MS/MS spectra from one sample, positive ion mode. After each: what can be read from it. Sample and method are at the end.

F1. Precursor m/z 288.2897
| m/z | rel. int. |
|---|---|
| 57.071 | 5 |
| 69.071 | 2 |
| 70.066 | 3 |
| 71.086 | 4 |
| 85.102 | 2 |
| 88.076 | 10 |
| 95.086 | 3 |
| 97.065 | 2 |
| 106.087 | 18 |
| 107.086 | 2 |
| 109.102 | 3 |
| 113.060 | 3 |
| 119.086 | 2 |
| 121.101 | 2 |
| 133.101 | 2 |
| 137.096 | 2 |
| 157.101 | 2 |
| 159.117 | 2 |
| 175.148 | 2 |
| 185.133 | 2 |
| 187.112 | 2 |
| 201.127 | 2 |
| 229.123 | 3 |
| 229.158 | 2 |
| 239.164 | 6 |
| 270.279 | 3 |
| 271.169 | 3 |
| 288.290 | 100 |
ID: Ion formula C17H38NO2+; adduct and structure open. (p = 1.00). RT = 10.1 min

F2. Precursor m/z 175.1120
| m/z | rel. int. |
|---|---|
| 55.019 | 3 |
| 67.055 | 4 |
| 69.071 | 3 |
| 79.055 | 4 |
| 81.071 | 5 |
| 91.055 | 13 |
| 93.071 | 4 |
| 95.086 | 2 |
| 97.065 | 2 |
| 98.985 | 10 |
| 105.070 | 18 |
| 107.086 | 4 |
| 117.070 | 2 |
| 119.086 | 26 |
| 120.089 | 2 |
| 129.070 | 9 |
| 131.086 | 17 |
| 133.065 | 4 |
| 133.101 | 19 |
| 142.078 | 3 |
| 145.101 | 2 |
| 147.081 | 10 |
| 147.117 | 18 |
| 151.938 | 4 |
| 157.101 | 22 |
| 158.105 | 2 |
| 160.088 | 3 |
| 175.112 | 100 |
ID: Ion formula C12H15O+; adduct and structure open. Possibly formed in the source. (p = 1.00). RT = 10.1 min

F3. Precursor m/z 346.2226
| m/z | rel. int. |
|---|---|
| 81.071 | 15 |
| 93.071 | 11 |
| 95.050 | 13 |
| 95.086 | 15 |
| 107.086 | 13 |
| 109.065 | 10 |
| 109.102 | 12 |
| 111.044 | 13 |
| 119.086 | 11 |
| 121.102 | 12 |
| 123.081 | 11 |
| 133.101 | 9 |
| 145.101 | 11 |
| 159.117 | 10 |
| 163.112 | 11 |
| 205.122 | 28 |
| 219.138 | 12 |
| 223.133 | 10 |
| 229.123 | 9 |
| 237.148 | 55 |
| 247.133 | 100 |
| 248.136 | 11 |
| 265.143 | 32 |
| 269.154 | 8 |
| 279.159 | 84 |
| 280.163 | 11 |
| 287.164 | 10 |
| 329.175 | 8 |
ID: Ion C17H32NO6+, likely [M+NH4]+ of C17H28O6; structure open. (p = 0.93). RT = 10.1 min

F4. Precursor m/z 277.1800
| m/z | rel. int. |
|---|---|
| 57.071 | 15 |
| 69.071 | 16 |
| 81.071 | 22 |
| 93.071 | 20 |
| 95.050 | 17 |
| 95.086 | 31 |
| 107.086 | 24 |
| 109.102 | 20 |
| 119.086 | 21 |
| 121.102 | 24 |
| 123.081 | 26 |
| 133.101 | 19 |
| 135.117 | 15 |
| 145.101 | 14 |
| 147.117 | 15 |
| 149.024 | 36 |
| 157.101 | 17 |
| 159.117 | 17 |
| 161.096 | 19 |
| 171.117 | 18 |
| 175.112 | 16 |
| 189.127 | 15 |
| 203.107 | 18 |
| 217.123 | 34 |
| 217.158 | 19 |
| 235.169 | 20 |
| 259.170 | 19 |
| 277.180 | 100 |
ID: Ion formula C17H25O3+; adduct and structure open. (p = 1.00). RT = 10.2 min

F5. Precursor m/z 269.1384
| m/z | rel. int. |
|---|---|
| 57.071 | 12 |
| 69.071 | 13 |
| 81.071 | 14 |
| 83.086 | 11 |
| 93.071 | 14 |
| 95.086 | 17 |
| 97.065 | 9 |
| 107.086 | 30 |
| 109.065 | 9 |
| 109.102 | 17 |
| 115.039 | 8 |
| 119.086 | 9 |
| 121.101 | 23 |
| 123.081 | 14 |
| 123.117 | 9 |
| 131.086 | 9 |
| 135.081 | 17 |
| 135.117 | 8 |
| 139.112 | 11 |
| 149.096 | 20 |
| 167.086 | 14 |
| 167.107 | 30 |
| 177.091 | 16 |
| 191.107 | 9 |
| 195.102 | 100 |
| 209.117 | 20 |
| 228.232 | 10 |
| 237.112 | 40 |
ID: Ion C14H21O5+, likely [M+H]+ of C14H20O5; structure open. (p = 0.93). RT = 10.1 min

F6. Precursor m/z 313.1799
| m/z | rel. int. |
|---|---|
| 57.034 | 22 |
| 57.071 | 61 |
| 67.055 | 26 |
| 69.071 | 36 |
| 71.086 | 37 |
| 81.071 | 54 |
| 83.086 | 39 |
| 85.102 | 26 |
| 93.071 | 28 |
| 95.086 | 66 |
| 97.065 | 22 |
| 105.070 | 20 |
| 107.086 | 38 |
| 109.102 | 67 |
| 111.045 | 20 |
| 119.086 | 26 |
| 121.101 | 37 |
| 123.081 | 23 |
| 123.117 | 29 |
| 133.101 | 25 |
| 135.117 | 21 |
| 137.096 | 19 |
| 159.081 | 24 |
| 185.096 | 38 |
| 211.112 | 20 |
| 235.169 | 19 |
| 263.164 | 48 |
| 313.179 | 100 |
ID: Ion formula C20H25O3+; adduct and structure open. (p = 0.99). RT = 10.1 min

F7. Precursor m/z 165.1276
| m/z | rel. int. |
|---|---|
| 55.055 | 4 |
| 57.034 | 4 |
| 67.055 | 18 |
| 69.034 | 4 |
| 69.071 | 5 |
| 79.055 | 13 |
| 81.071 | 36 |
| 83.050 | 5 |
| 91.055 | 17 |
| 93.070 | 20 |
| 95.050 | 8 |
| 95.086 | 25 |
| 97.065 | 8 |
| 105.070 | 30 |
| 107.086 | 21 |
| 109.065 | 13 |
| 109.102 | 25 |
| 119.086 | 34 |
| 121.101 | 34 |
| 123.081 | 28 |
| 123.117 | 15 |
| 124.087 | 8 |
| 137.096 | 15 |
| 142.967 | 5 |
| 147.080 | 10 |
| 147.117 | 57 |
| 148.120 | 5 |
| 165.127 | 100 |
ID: Ion formula C11H17O+; adduct and structure open. Class: Organooxygen compounds. (p = 1.00). RT = 10.1 min

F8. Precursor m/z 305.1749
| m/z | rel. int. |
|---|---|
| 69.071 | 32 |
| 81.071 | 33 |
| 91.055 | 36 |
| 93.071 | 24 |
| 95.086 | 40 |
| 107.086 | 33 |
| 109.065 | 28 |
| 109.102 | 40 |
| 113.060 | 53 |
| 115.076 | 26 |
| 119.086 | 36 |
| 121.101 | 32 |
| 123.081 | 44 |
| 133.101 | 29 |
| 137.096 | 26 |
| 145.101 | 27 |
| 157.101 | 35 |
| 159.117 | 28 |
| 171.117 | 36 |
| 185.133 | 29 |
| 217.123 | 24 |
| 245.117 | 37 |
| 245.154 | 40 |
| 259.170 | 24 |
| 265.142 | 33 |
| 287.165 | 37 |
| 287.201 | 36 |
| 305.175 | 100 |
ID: Ion formula C18H25O4+; adduct and structure open. (p = 0.97). RT = 10.2 min

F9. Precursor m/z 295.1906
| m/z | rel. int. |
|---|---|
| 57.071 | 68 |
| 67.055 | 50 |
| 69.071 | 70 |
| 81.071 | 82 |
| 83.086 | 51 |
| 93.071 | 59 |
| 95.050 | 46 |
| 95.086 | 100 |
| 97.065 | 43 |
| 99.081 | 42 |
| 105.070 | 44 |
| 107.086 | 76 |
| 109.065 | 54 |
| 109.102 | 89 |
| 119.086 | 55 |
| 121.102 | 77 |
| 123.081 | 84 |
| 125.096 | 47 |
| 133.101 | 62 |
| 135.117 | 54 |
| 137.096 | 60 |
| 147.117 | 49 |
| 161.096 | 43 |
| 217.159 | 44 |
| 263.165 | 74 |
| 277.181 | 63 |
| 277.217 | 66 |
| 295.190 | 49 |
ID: Ion C17H27O4+, likely [M+H]+ of C17H26O4; structure open. (p = 0.83). RT = 10.1 min

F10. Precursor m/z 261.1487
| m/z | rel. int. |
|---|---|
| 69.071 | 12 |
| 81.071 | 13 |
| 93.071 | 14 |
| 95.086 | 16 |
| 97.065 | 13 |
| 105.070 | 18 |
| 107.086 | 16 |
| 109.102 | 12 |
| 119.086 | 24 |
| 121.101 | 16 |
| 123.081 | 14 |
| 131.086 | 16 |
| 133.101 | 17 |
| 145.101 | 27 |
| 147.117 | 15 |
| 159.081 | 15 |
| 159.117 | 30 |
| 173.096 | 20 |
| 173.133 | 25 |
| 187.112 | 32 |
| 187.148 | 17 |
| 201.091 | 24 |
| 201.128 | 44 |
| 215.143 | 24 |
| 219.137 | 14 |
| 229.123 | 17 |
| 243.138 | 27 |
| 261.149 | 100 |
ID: Ion formula C16H21O3+; adduct and structure open. (p = 1.00). RT = 10.2 min

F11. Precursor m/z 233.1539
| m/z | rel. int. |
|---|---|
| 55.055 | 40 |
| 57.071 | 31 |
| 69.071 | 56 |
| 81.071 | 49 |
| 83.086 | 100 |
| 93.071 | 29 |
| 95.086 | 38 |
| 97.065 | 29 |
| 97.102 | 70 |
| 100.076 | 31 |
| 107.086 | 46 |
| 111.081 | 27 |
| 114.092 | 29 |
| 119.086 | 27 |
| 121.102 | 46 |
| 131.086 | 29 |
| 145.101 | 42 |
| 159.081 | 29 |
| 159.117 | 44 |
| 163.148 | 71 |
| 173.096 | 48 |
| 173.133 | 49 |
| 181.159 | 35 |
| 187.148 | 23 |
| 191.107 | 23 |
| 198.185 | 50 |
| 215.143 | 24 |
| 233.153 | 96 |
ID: Ion formula C15H21O2+; adduct and structure open. (p = 1.00). RT = 10.2 min

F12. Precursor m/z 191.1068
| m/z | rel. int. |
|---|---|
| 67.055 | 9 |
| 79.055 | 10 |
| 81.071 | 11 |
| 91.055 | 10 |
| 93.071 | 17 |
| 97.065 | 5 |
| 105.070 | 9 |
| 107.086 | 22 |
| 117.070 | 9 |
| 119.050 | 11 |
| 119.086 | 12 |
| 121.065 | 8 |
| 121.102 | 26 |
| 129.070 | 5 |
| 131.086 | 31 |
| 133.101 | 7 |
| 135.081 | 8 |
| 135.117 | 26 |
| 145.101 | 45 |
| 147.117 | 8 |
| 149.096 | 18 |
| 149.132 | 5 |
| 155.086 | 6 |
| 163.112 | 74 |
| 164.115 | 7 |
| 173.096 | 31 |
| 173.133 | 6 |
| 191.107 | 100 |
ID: Ion formula C12H15O2+; adduct and structure open. (p = 1.00). RT = 10.3 min

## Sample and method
Listed for the study as a whole: Synechococcus, environmental samples
Acquired on: Q Exactive
Method: Pos mode, MS2
Material: marine DOM
Dataset: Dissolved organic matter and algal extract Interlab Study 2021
Tags: Marine water, Phytoplankton
MassIVE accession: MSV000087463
